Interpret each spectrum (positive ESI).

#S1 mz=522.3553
strong (>30%): 184.0735 [C5H15NO4P+] 104.1070 [C5H14NO+] 86.0964 [C5H12N+] 124.9999 [C2H6O4P+]
medium (5-30%): 522.3555 [precursor] 60.0811 [C3H10N+] 504.3453 [C26H51NO6P+ loss of H2O] 71.0731
weak (<5%): 148.0038 98.9842 55.0546 69.0700
ID: LPC 18:1, C26H52NO7P, [M+H]+; lysophosphatidylcholine by its class-specific fragments. Eluted at 193 s.

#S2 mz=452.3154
strong (>30%): 120.0808 [C8H10N+] 166.0863 [C9H12NO2+]
medium (5-30%): 91.0542 [C7H7+] 81.0700 [C6H9+] 93.0699 [C7H9+] 105.0700 [C8H9+] 67.0544 [C5H7+] 119.0856 [C9H11+] 287.2368 [C20H31O+] 95.0855 [C7H11+] 162.0219 126.0220 79.0543 [C6H7+] 203.1798 [C15H23+]
ID: Ion C29H42NO3+, likely [M+H]+ of C29H41NO3; structure open. Eluted at 195 s.

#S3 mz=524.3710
strong (>30%): 104.1070 [C5H14NO+] 184.0733 [C5H15NO4P+] 86.0964 [C5H12N+] 524.3706 [precursor] 124.9998 [C2H6O4P+]
medium (5-30%): 60.0810 [C3H10N+] 506.3600 [C26H53NO6P+ loss of H2O] 71.0730
weak (<5%): 98.9841 57.0701
ID: Level 3: LPC 18:0 | C26H54NO7P | [M+H]+. Eluted at 192 s.

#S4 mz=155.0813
strong (>30%): 155.0814 [precursor] 70.0652 [C4H8N+ loss of C3H3NO2] 113.9637
medium (5-30%): 127.0866 [C6H11N2O+ loss of CO] 72.9371 67.0544 [C5H7+ loss of C2H4N2O2] 98.9842 82.0652 [C5H8N+ loss of C2H3NO2] 85.0397 [C3H5N2O+ loss of C4H6O] 95.0855 98.0602 [C5H8NO+ loss of C2H3NO] 109.1012 86.0965 81.0699 [C6H9+ loss of CH2N2O2]
ID: Composition C7H11N2O2+; not identified further. Eluted at 192 s.
Possible structures for C7H10N2O2 [M+H]+ (probability): Cyclo-prolylglycine, O=C1NCC(=O)N2CCCC12 18%; none of these 82%

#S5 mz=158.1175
strong (>30%): 112.1120 [C7H14N+ loss of CH2O2] 158.1174 [precursor] 86.0964 [C5H12N+ loss of C3H4O2] 56.0498 [C3H6N+]
medium (5-30%): 112.0757 [C6H10NO+ loss of C2H6O] 70.0652 [C4H8N+ loss of C4H8O2] 102.0550 [C4H8NO2+ loss of C4H8] 69.0700 [C5H9+ loss of C3H7NO2] 84.0444 [C4H6NO+ loss of C4H10O] 84.0808 [C5H10N+ loss of C3H6O2] 98.0601 [C5H8NO+ loss of C3H8O] 130.1226 [C7H16NO+ loss of CO] 140.0707 102.0914 [C5H12NO+ loss of C3H4O]
ID: Ion C8H16NO2+, likely [M+H]+ of C8H15NO2; structure open. Eluted at 197 s.
Possible structures for C8H15NO2 [M+H]+ (probability): 2-(ethenylamino)-4-methylpentanoic acid, C=CNC(CC(C)C)C(=O)O 13%; 2-methyl-4-(2-methylpropyl)-1,3-oxazolidin-5-one, CC(C)CC1NC(C)OC1=O 4%; none of these 83%

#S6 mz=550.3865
strong (>30%): 184.0734 [C5H15NO4P+] 104.1070 [C5H14NO+] 86.0964 [C5H12N+] 124.9998 [C2H6O4P+]
medium (5-30%): 550.3871 [precursor] 60.0810 [C3H10N+] 59.0494 [C3H7O+] 71.0730
weak (<5%): 532.3766 [C28H55NO6P+ loss of H2O] 98.9841 55.0545 87.0441 81.0699 69.0700
ID: Lipid: LPC 20:1 (C28H56NO7P, [M+H]+). Eluted at 199 s.

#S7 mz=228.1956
strong (>30%): 95.0855 [C7H11+] 81.0699 [C6H9+] 67.0544 [C5H7+] 175.1481 [C13H19+ loss of 2 H2O + NH3] 109.1012 [C8H13+] 55.0546 [C4H7+] 83.0855 [C6H11+]
medium (5-30%): 193.1588 [C13H21O+ loss of H2O + NH3] 69.0700 [C5H9+] 112.0505 97.1012 [C7H13+] 211.1082 72.0808 [C4H10N+] 183.1132
ID: Composition C13H26NO2+; not identified further. Eluted at 198 s.

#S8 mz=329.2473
strong (>30%): 329.2475 [precursor] 81.0700 [C6H9+] 93.0699 [C7H9+]
medium (5-30%): 67.0544 [C5H7+] 95.0855 [C7H11+] 91.0542 [C7H7+] 105.0700 [C8H9+] 119.0856 [C9H11+] 121.1013 [C9H13+] 133.1013 [C10H13+] 79.0543 [C6H7+] 107.0856 [C8H11+] 131.0857 [C10H11+] 145.1013 [C11H13+]
ID: Composition C22H33O2+; not identified further. Eluted at 193 s.

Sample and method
Source: Mus musculus
MS platform: Q Exactive
Method: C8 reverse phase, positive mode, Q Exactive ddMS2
Treatment: Trypanosoma cruzi infection
Time: 89 days post infection
Material: small intestine contents
Dataset: Mice GIMap Small-Intestine Positive
